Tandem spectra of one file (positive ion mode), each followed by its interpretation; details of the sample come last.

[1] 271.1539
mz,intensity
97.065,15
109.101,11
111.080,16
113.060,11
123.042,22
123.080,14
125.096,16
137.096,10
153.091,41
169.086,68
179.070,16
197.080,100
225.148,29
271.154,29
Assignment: Ion C14H23O5+, likely [M+H]+ of C14H22O5; structure open. RT 6.3 min.
Annotated peaks: 271.154 = C14H23O5+ precursor; 225.148 = C13H21O3+; 197.080 = C10H13O4+; 169.086 = C9H13O3+; 153.091 = C9H13O2+; 137.096 = C9H13O+; 125.096 = C8H13O+; 123.080 = C8H11O+; 113.060 = C6H9O2+; 111.080 = C7H11O+; 109.101 = C8H13+; 97.065 = C6H9O+

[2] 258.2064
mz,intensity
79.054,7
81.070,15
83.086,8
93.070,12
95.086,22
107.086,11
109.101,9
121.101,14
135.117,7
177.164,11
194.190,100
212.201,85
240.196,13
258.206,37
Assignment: Ion C14H28NO3+, likely [M+H]+ of C14H27NO3; structure open. RT 6.4 min.
Annotated peaks: 258.206 = C14H28NO3+ precursor; 240.196 = C14H26NO2+; 212.201 = C13H26NO+; 194.190 = C13H24N+; 177.164 = C13H21+; 135.117 = C10H15+; 121.101 = C9H13+; 109.101 = C8H13+; 107.086 = C8H11+; 95.086 = C7H11+; 93.070 = C7H9+; 83.086 = C6H11+; 81.070 = C6H9+; 79.054 = C6H7+
Possible structures for C14H27NO3 [M+H]+ (probability): 13% 2-amino-3-oxotetradecanoic acid, CCCCCCCCCCCC(=O)C(N)C(=O)O; 87% none of these

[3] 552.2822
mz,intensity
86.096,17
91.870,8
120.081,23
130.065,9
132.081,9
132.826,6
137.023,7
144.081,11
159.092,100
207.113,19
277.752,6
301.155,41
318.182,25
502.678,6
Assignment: Ion C29H38N5O6+, likely [M+H]+ of C29H37N5O6; structure open. Class: Polypeptides. RT 5.6 min.
Annotated peaks: 318.182 = C17H24N3O3+; 301.155 = C17H21N2O3+; 207.113 = C11H15N2O2+; 159.092 = C10H11N2+; 144.081 = C10H10N+; 137.023 = C7H5O3+; 132.081 = C9H10N+; 130.065 = C9H8N+; 120.081 = C8H10N+; 86.096 = C5H12N+

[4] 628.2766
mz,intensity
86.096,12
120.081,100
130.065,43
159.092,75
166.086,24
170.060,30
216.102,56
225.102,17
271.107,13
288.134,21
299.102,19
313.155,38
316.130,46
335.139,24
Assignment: Ion C34H38N5O7+, likely [M+H]+ of C34H37N5O7; structure open. RT 5.8 min.
Annotated peaks: 335.139 = C20H19N2O3+; 316.130 = C16H18N3O4+; 313.155 = C18H21N2O3+; 299.102 = C16H15N2O4+; 288.134 = C15H18N3O3+; 271.107 = C15H15N2O3+; 225.102 = C14H13N2O+; 216.102 = C13H14NO2+; 170.060 = C11H8NO+; 166.086 = C9H12NO2+; 159.092 = C10H11N2+; 130.065 = C9H8N+; 120.081 = C8H10N+; 86.096 = C5H12N+

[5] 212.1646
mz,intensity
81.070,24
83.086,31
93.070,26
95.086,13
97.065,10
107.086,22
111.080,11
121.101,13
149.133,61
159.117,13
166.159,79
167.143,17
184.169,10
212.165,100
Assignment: Ion formula C12H22NO2+; adduct and structure open. RT 5.6 min.
Annotated peaks: 212.165 = C12H22NO2+ precursor; 184.169 = C11H22NO+; 167.143 = C11H19O+; 166.159 = C11H20N+; 159.117 = C12H15+; 149.133 = C11H17+; 121.101 = C9H13+; 111.080 = C7H11O+; 107.086 = C8H11+; 97.065 = C6H9O+; 95.086 = C7H11+; 93.070 = C7H9+; 83.086 = C6H11+; 81.070 = C6H9+

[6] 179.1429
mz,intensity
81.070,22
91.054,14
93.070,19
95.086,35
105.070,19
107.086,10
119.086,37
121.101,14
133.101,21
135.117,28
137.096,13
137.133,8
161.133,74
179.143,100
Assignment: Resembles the [M+H-2H2O]+ spectrum of 10-Hydroxydecanoic acid (O=C(O)CCCCCCCCCO, m/z 153.1274); the precursor differs by +C2H2. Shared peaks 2, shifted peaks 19. That gives C12H19O+. Most simply C2H2 more (two carbons and a double bond), position undetermined. RT 6.4 min.
Annotated peaks: 179.143 = C12H19O+ precursor; 161.133 = C12H17+; 137.133 = C10H17+; 137.096 = C9H13O+; 135.117 = C10H15+; 133.101 = C10H13+; 121.101 = C9H13+; 119.086 = C9H11+; 107.086 = C8H11+; 105.070 = C8H9+; 95.086 = C7H11+; 93.070 = C7H9+; 91.054 = C7H7+; 81.070 = C6H9+

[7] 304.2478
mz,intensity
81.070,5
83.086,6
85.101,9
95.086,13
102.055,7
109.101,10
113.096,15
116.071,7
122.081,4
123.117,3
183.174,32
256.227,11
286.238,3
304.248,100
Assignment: Tentative composition C16H34NO4+. RT 5.6 min.
Annotated peaks: 304.248 = C16H34NO4+ precursor; 286.238 = C16H32NO3+; 256.227 = C15H30NO2+; 183.174 = C12H23O+; 123.117 = C9H15+; 122.081 = C4H12NO3+; 116.071 = C5H10NO2+; 113.096 = C7H13O+; 109.101 = C8H13+; 102.055 = C4H8NO2+; 95.086 = C7H11+; 85.101 = C6H13+; 83.086 = C6H11+; 81.070 = C6H9+

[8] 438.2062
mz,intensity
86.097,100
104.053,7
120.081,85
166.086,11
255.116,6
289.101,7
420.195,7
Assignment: Putatively 2-[(2R)-2-[(2R)-2-formamido-4-(methylsulfanyl)butanamido]-4-methylpentanamido]-3-phenylpropanoic acid (C21H31N3O5S, [M+H]+): CSCCC(NC=O)C(=O)NC(CC(C)C)C(=O)NC(Cc1ccccc1)C(=O)O No standard was run, so an isomer is possible. RT 5.8 min.
Annotated peaks: 420.195 = C21H30N3O4S+; 166.086 = C9H12NO2+; 120.081 = C8H10N+; 104.053 = C4H10NS+; 86.097 = C5H12N+

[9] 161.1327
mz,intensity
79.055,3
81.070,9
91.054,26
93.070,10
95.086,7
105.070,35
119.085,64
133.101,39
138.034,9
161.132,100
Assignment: Ion formula C12H17+; adduct and structure open. Possibly formed in the source. RT 6.4 min.
Annotated peaks: 161.132 = C12H17+ precursor; 133.101 = C10H13+; 119.085 = C9H11+; 105.070 = C8H9+; 95.086 = C7H11+; 93.070 = C7H9+; 91.054 = C7H7+; 81.070 = C6H9+; 79.055 = C6H7+

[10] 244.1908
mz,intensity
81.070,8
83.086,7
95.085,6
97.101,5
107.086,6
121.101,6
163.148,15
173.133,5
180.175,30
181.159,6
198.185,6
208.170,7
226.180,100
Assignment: Ion C13H26NO3+, likely [M+H]+ of C13H25NO3; structure open. Class: Fatty Acyls. RT 6.2 min.
Annotated peaks: 226.180 = C13H24NO2+; 208.170 = C13H22NO+; 198.185 = C12H24NO+; 181.159 = C12H21O+; 180.175 = C12H22N+; 173.133 = C13H17+; 163.148 = C12H19+; 121.101 = C9H13+; 107.086 = C8H11+; 97.101 = C7H13+; 95.085 = C7H11+; 83.086 = C6H11+; 81.070 = C6H9+
Possible structures for C13H25NO3 [M+H]+ (probability): 21% 13-amino-13-oxotridecanoic acid, NC(=O)CCCCCCCCCCCC(=O)O (in silico); 79% none of these

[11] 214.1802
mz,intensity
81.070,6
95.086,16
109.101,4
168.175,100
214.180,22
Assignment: Ion formula C12H24NO2+; adduct and structure open. RT 5.8 min.
Annotated peaks: 214.180 = C12H24NO2+ precursor; 168.175 = C11H22N+; 109.101 = C8H13+; 95.086 = C7H11+; 81.070 = C6H9+

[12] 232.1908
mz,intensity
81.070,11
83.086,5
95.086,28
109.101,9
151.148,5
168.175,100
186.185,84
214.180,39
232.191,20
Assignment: Level 3: related to the [M+H]+ ion of 2-amino-3-hydroxynonanoic acid, CCCCCCC(O)C(N)C(=O)O, with +C3H6 (+42.0470 Da). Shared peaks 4, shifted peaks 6. Likely C12H25NO3, observed as [M+H]+. The link is tentative. RT 5.8 min.
Annotated peaks: 232.191 = C12H26NO3+ precursor; 214.180 = C12H24NO2+; 186.185 = C11H24NO+; 168.175 = C11H22N+; 151.148 = C11H19+; 109.101 = C8H13+; 95.086 = C7H11+; 83.086 = C6H11+; 81.070 = C6H9+

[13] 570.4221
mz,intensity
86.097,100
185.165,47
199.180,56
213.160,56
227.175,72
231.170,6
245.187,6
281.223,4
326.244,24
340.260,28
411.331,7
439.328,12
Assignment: Ion C29H56N5O6+, likely [M+H]+ of C29H55N5O6; structure open. RT 5.7 min.
Annotated peaks: 439.328 = C23H43N4O4+; 340.260 = C18H34N3O3+; 326.244 = C17H32N3O3+; 281.223 = C16H29N2O2+; 231.170 = C11H23N2O3+; 227.175 = C12H23N2O2+; 213.160 = C11H21N2O2+; 199.180 = C11H23N2O+; 185.165 = C10H21N2O+; 86.097 = C5H12N+

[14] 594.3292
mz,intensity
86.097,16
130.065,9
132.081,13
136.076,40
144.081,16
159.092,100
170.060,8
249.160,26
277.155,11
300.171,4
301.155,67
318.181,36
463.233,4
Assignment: Ion C32H44N5O6+, likely [M+H]+ of C32H43N5O6; structure open. RT 5.7 min.
Annotated peaks: 463.233 = C26H31N4O4+; 318.181 = C17H24N3O3+; 301.155 = C17H21N2O3+; 300.171 = C17H22N3O2+; 277.155 = C15H21N2O3+; 249.160 = C14H21N2O2+; 170.060 = C11H8NO+; 159.092 = C10H11N2+; 144.081 = C10H10N+; 136.076 = C8H10NO+; 132.081 = C9H10N+; 130.065 = C9H8N+; 86.097 = C5H12N+
Possible structures for C32H43N5O6 [M+H]+ (probability): 6% CC(C)CC(NC(=O)C(Cc1c[nH]c2ccccc12)NC(=O)C(CC(C)C)NC(=O)C(N)Cc1ccc(O)cc1)C(=O)O (in silico); 4% CCC(C)C(NC(=O)C(Cc1c[nH]c2ccccc12)NC(=O)C(CC(C)C)NC(=O)C(N)Cc1ccc(O)cc1)C(=O)O (in silico); 90% none of these

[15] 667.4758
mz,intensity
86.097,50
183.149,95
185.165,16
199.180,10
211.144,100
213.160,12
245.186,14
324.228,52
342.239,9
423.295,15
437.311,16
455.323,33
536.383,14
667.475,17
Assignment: Ion C34H63N6O7+, likely [M+H]+ of C34H62N6O7; structure open. RT 5.9 min.
Annotated peaks: 667.475 = C34H63N6O7+ precursor; 455.323 = C23H43N4O5+; 342.239 = C17H32N3O4+; 324.228 = C17H30N3O3+; 245.186 = C12H25N2O3+; 213.160 = C11H21N2O2+; 211.144 = C11H19N2O2+; 199.180 = C11H23N2O+; 185.165 = C10H21N2O+; 183.149 = C10H19N2O+; 86.097 = C5H12N+

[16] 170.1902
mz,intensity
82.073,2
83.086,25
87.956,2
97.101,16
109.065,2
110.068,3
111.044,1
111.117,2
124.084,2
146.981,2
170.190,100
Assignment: Ion formula C11H24N+; adduct and structure open. RT 6.3 min.
Annotated peaks: 170.190 = C11H24N+ precursor; 111.117 = C8H15+; 97.101 = C7H13+; 83.086 = C6H11+

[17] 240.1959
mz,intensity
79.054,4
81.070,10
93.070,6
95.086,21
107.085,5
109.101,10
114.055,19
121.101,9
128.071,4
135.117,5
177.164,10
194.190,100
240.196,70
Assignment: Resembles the [M+H]+ spectrum of *NCC(=O)O with * = one 10:1 alkyl chain (m/z 214.1802); the precursor differs by +C2H2. (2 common, 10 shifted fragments) That gives C14H25NO2 ([M+H]+). The formula is firmer than the structure. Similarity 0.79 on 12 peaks. RT 6.7 min.
Annotated peaks: 240.196 = C14H26NO2+ precursor; 194.190 = C13H24N+; 121.101 = C9H13+; 114.055 = C5H8NO2+; 109.101 = C8H13+; 107.085 = C8H11+; 95.086 = C7H11+; 81.070 = C6H9+

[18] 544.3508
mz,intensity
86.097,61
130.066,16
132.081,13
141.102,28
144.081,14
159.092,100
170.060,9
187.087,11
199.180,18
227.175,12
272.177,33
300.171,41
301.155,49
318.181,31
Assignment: Ion C29H46N5O5+, likely [M+H]+ of C29H45N5O5; structure open. RT 5.9 min.
Annotated peaks: 318.181 = C17H24N3O3+; 301.155 = C17H21N2O3+; 300.171 = C17H22N3O2+; 272.177 = C16H22N3O+; 227.175 = C12H23N2O2+; 199.180 = C11H23N2O+; 187.087 = C11H11N2O+; 170.060 = C11H8NO+; 159.092 = C10H11N2+; 144.081 = C10H10N+; 141.102 = C7H13N2O+; 132.081 = C9H10N+; 130.066 = C9H8N+; 86.097 = C5H12N+

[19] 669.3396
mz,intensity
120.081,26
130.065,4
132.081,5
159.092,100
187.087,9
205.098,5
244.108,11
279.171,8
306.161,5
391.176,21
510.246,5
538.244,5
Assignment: Ion C37H45N6O6+, likely [M+H]+ of C37H44N6O6; structure open. RT 6.3 min.
Annotated peaks: 538.244 = C31H32N5O4+; 391.176 = C22H23N4O3+; 306.161 = C19H20N3O+; 279.171 = C15H23N2O3+; 244.108 = C13H14N3O2+; 205.098 = C11H13N2O2+; 187.087 = C11H11N2O+; 159.092 = C10H11N2+; 132.081 = C9H10N+; 130.065 = C9H8N+; 120.081 = C8H10N+

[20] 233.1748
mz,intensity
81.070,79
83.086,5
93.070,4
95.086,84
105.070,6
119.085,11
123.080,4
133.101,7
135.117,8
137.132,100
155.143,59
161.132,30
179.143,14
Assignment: Ion C12H25O4+, likely [M+H]+ of C12H24O4; structure open. RT 6.4 min.
Annotated peaks: 179.143 = C12H19O+; 161.132 = C12H17+; 155.143 = C10H19O+; 137.132 = C10H17+; 135.117 = C10H15+; 133.101 = C10H13+; 123.080 = C8H11O+; 119.085 = C9H11+; 105.070 = C8H9+; 95.086 = C7H11+; 93.070 = C7H9+; 83.086 = C6H11+; 81.070 = C6H9+
Possible structures for C12H24O4 [M+H]+ (probability): 4% 3,11-Dihydroxydodecanoic acid, CC(O)CCCCCCCC(O)CC(=O)O; 3% 3,12-dihydroxylauric acid, O=C(O)CC(O)CCCCCCCCCO; 3% 3,9-dihydroxydodecanoic acid, CCCC(O)CCCCCC(O)CC(=O)O; 90% none of these

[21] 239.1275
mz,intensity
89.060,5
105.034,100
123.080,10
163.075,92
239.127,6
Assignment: Ion C13H19O4+, likely [M+H]+ of C13H18O4; structure open. RT 6.1 min.
Annotated peaks: 239.127 = C13H19O4+ precursor; 163.075 = C10H11O2+; 123.080 = C8H11O+; 105.034 = C7H5O+; 89.060 = C4H9O2+

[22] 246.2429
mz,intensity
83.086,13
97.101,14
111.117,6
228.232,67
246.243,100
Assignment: Ion C14H32NO2+, likely [M+H]+ of C14H31NO2; structure open. RT 6.0 min.
Annotated peaks: 246.243 = C14H32NO2+ precursor; 228.232 = C14H30NO+; 111.117 = C8H15+; 97.101 = C7H13+; 83.086 = C6H11+
Possible structures for C14H31NO2 [M+H]+ (probability): 21% 14-hydroxytetradecyl(oxido)azanium, [O-][NH2+]CCCCCCCCCCCCCCO; 6% 12-(2-hydroxyethylamino)dodecan-1-ol, OCCCCCCCCCCCCNCCO; 73% none of these

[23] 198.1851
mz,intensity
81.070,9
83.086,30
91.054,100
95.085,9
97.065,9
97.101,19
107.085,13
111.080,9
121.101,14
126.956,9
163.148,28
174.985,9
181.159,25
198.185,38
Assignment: Ion formula C12H24NO+; adduct and structure open. RT 6.3 min.
Annotated peaks: 198.185 = C12H24NO+ precursor; 181.159 = C12H21O+; 163.148 = C12H19+; 121.101 = C9H13+; 111.080 = C7H11O+; 107.085 = C8H11+; 97.101 = C7H13+; 97.065 = C6H9O+; 95.085 = C7H11+; 91.054 = C7H7+; 83.086 = C6H11+; 81.070 = C6H9+

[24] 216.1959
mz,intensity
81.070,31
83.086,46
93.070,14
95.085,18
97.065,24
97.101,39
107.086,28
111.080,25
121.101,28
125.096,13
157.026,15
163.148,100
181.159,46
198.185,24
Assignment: Ion formula C12H26NO2+; adduct and structure open. RT 5.8 min.
Annotated peaks: 198.185 = C12H24NO+; 181.159 = C12H21O+; 163.148 = C12H19+; 121.101 = C9H13+; 111.080 = C7H11O+; 107.086 = C8H11+; 97.101 = C7H13+; 97.065 = C6H9O+; 95.085 = C7H11+; 93.070 = C7H9+; 83.086 = C6H11+; 81.070 = C6H9+

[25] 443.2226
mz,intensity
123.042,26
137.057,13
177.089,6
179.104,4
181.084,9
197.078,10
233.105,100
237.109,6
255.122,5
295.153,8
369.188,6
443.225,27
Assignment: Not annotated. RT 6.3 min.

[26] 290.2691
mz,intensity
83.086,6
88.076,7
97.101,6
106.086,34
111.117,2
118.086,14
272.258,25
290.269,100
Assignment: Ion C16H36NO3+, likely [M+H]+ of C16H35NO3; structure open. Class: Organonitrogen compounds. RT 6.0 min.
Annotated peaks: 290.269 = C16H36NO3+ precursor; 272.258 = C16H34NO2+; 118.086 = C5H12NO2+; 111.117 = C8H15+; 106.086 = C4H12NO2+; 97.101 = C7H13+; 88.076 = C4H10NO+; 83.086 = C6H11+

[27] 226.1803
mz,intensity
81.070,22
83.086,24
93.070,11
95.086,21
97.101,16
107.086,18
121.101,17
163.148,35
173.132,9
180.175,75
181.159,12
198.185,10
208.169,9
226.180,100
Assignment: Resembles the [M+H-H2O]+ spectrum of Brassylic acid (O=C(O)CCCCCCCCCCCC(=O)O, m/z 227.1642); the precursor differs by +HN -O. 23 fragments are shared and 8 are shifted. Ion formula C13H24NO2+. Reads as O replaced by NH (such as acid to amide). The scaffold is a hypothesis. RT 6.2 min.
Annotated peaks: 226.180 = C13H24NO2+ precursor; 208.169 = C13H22NO+; 181.159 = C12H21O+; 180.175 = C12H22N+; 173.132 = C13H17+; 163.148 = C12H19+; 121.101 = C9H13+; 107.086 = C8H11+; 97.101 = C7H13+; 95.086 = C7H11+; 93.070 = C7H9+; 83.086 = C6H11+; 81.070 = C6H9+

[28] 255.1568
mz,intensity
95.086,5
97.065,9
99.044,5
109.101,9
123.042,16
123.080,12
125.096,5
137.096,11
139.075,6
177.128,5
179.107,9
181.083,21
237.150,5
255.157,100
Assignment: Ion C12H24NaO4+, likely [M+Na]+ of C12H24O4; structure open. Another ion of the same compound would help confirm this. RT 6.5 min.
Annotated peaks: 255.157 = C12H24NaO4+ precursor; 181.083 = C8H14NaO3+; 177.128 = C12H17O+; 139.075 = C8H11O2+; 137.096 = C9H13O+; 125.096 = C8H13O+; 123.080 = C8H11O+; 123.042 = C5H8NaO2+; 109.101 = C8H13+; 99.044 = C5H7O2+; 97.065 = C6H9O+; 95.086 = C7H11+

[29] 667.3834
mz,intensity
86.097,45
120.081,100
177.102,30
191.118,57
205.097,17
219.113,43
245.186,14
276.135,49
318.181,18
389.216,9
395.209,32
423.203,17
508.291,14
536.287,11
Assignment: Ion C35H51N6O7+, likely [M+H]+ of C35H50N6O7; structure open. RT 6.1 min.
Annotated peaks: 536.287 = C29H38N5O5+; 508.291 = C28H38N5O4+; 423.203 = C23H27N4O4+; 395.209 = C22H27N4O3+; 318.181 = C17H24N3O3+; 276.135 = C14H18N3O3+; 245.186 = C12H25N2O3+; 219.113 = C12H15N2O2+; 205.097 = C11H13N2O2+; 191.118 = C11H15N2O+; 177.102 = C10H13N2O+; 120.081 = C8H10N+; 86.097 = C5H12N+

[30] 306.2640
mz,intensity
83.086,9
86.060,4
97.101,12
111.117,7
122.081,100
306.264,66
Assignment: Tentative composition C16H36NO4+. RT 6.1 min.
Annotated peaks: 306.264 = C16H36NO4+ precursor; 122.081 = C4H12NO3+; 111.117 = C8H15+; 97.101 = C7H13+; 86.060 = C4H8NO+; 83.086 = C6H11+

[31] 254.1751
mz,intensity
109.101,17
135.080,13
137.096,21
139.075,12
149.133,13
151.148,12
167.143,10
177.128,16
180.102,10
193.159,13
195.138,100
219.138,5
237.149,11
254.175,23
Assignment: Ion formula C14H24NO3+; adduct and structure open. RT 5.8 min.
Annotated peaks: 254.175 = C14H24NO3+ precursor; 237.149 = C14H21O3+; 219.138 = C14H19O2+; 195.138 = C12H19O2+; 193.159 = C13H21O+; 180.102 = C10H14NO2+; 177.128 = C12H17O+; 167.143 = C11H19O+; 151.148 = C11H19+; 149.133 = C11H17+; 139.075 = C8H11O2+; 137.096 = C9H13O+; 135.080 = C9H11O+; 109.101 = C8H13+

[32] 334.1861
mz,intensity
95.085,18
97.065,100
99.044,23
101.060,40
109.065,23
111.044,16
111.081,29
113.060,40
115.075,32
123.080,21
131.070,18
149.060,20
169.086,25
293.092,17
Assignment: Ion C15H28NO7+, likely [M+NH4]+ of C15H24O7; structure open. RT 5.6 min.
Annotated peaks: 169.086 = C9H13O3+; 149.060 = C9H9O2+; 131.070 = C6H11O3+; 123.080 = C8H11O+; 115.075 = C6H11O2+; 113.060 = C6H9O2+; 111.081 = C7H11O+; 111.044 = C6H7O2+; 109.065 = C7H9O+; 101.060 = C5H9O2+; 99.044 = C5H7O2+; 97.065 = C6H9O+; 95.085 = C7H11+

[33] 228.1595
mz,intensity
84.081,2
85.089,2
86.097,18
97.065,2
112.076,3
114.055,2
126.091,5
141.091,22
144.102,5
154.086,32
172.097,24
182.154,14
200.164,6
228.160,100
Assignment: Ion formula C12H22NO3+; adduct and structure open. RT 6.0 min.
Annotated peaks: 228.160 = C12H22NO3+ precursor; 200.164 = C11H22NO2+; 182.154 = C11H20NO+; 172.097 = C8H14NO3+; 154.086 = C8H12NO2+; 144.102 = C7H14NO2+; 141.091 = C8H13O2+; 126.091 = C7H12NO+; 114.055 = C5H8NO2+; 112.076 = C6H10NO+; 97.065 = C6H9O+; 86.097 = C5H12N+; 84.081 = C5H10N+

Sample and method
Sample origin: Escherichia coli
Mass spectrometer: Q Exactive
Preparation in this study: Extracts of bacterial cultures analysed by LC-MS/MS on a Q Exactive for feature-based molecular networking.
Strain: Nissle
Dataset: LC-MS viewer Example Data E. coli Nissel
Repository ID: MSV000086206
